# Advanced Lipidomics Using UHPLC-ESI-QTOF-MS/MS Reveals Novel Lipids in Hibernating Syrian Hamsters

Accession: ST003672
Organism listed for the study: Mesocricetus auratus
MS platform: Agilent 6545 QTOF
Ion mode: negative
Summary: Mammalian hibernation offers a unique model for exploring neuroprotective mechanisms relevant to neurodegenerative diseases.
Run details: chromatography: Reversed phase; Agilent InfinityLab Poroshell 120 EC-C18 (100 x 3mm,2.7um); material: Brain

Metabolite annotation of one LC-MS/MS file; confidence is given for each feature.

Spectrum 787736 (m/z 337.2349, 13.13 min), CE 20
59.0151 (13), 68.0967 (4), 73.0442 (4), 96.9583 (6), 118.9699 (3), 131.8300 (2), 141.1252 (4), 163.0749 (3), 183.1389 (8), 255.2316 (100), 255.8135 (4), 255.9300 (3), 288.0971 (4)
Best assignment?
Not annotated.

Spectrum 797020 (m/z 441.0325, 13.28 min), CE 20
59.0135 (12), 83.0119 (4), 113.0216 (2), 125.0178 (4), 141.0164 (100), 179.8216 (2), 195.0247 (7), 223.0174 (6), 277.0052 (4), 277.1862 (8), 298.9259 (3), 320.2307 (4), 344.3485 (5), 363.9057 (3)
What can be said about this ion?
Unassigned.

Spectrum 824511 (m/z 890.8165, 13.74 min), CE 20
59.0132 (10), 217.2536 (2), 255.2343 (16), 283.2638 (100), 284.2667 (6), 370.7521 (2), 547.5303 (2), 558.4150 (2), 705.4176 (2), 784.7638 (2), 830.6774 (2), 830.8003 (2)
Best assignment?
The ion is C56H108NO6-. (p = 0.94).
Assigned peaks: 59.0132 = C2H3O2-; 283.2638 = C18H35O2-

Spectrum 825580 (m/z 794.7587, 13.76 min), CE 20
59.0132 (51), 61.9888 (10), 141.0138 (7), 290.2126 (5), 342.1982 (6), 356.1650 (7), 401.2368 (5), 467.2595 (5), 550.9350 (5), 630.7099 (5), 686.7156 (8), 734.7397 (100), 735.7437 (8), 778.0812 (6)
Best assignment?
The ion is C50H100NO5-. (p = 0.91).
Assigned peaks: 59.0132 = C2H3O2-; 290.2126 = C18H28NO2-; 686.7156 = C47H92NO-; 734.7397 = C48H96NO3-
